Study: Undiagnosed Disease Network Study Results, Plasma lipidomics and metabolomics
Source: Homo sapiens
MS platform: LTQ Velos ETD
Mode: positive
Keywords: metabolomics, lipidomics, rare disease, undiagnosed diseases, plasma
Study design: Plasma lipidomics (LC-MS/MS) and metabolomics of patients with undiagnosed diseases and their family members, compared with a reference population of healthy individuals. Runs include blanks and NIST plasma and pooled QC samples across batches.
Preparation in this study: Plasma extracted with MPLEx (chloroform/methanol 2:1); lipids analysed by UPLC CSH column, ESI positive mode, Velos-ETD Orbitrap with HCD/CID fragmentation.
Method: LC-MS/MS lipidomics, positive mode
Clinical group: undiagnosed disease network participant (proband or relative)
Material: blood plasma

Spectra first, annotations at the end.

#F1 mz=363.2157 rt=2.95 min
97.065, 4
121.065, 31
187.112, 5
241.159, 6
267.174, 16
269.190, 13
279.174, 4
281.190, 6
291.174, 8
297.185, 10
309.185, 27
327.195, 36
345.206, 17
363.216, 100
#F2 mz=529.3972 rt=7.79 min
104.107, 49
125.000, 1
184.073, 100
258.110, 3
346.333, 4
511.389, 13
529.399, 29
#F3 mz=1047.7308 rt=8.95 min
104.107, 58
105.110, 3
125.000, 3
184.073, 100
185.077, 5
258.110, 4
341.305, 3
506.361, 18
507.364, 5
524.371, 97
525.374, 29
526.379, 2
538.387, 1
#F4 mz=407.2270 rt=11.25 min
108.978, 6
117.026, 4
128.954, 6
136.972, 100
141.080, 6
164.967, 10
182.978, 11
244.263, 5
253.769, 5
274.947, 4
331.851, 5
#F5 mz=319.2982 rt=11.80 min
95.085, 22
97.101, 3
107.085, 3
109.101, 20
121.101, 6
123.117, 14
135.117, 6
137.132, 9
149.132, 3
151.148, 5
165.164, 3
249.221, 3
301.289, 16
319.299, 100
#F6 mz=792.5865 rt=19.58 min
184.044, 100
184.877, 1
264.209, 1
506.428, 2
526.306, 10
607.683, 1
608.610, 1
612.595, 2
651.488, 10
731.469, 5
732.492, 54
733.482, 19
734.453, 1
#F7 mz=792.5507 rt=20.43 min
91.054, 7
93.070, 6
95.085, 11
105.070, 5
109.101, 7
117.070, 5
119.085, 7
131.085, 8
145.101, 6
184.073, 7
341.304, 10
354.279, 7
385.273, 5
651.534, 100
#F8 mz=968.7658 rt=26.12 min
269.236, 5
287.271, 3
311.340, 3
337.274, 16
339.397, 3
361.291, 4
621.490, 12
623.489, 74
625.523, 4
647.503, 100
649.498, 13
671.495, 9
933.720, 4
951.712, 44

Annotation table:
F1 (363.2157): Neutral formula C21H30O5 ([M+H]+); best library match Hydrocortisone, SMILES C1(=O)C=C2CCC3C(C(O)CC4(C)C3CCC4(O)C(=O)CO)C2(C)CC1.
Assigned peaks: 97.065 C6H9O+; 121.065 C8H9O+; 187.112 C13H15O+; 241.159 C17H21O+; 267.174 C19H23O+; 269.190 C19H25O+; 279.174 C20H23O+; 281.190 C20H25O+; 291.174 C21H23O+; 297.185 C20H25O2+; 309.185 C21H25O2+; 327.195 C21H27O3+; 345.206 C21H29O4+; 363.216 C21H31O5+ precursor
F2 (529.3972): Level 4: C32H53N2O4+.
Assigned peaks: 104.107 C5H14NO+; 184.073 C9H12O4+•; 511.389 C32H51N2O3+; 529.399 C32H53N2O4+ precursor
F3 (1047.7308): Ion formula C52H109N2O14P2+; adduct and structure open.
Assigned peaks: 104.107 C5H14NO+; 184.073 C5H15NO4P+
F4 (407.2270): C20H39O4S2+; most likely C20H38O4S2 as [M+H]+. No structure assigned.
Possible structures for C20H38O4S2 [M+H]+ (probability): 8% CCCCC(CC)COC(=O)CSSCC(=O)OCC(CC)CCCC; 5% CC(C)CCCCCOC(=O)CSSCC(=O)OCCCCCC(C)C; 4% CCCCCCCCCCCCCCCCOC(=O)CSSCC(=O)O (in silico); 3% CC(C)CCC(C)COC(=O)CSSCC(=O)OCC(C)CCC(C)C; 3% CCCCC(CCC)OC(=O)CSSCC(=O)OC(CCC)CCCC; 77% something else
Assigned peaks: 108.978 C2H5OS2+; 136.972 C3H5O2S2+; 164.967 C4H5O3S2+; 182.978 C4H7O4S2+
F5 (319.2982): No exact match. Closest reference: FA 18:2 ([M+H-H2O]+ 263.2369), shifted by +56.0626 (+C4H8). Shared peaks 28, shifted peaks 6. Ion formula C22H39O+. Probably C4H8 more (longer chain); the site is not known. The formula is firmer than the structure.
Assigned peaks: 95.085 C7H11+; 97.101 C7H13+; 107.085 C8H11+; 109.101 C8H13+; 121.101 C9H13+; 123.117 C9H15+; 135.117 C10H15+; 137.132 C10H17+; 149.132 C11H17+; 151.148 C11H19+; 165.164 C12H21+; 301.289 C22H37+; 319.299 C22H39O+ precursor
F6 (792.5865): Ion formula C46H83NO7P+; adduct and structure open.
Assigned peaks: 526.306 C28H47O7P+•
F7 (792.5507): Ion formula C45H79NO8P+; adduct and structure open.
Assigned peaks: 91.054 C7H7+; 93.070 C7H9+; 95.085 C7H11+; 105.070 C8H9+; 109.101 C8H13+; 117.070 C9H9+; 119.085 C9H11+; 131.085 C10H11+; 145.101 C11H13+; 184.073 C5H15NO4P+; 341.304 C21H41O3+; 354.279 C24H36NO+; 385.273 C25H37O3+; 651.534 C43H71O4+
F8 (968.7658): Ion formula C63H102NO6+; adduct and structure open.
Assigned peaks: 337.274 C24H35N+•; 621.490 C44H63NO+•; 623.489 C40H65NO4+•; 647.503 C43H67O4+; 649.498 C46H65O2+
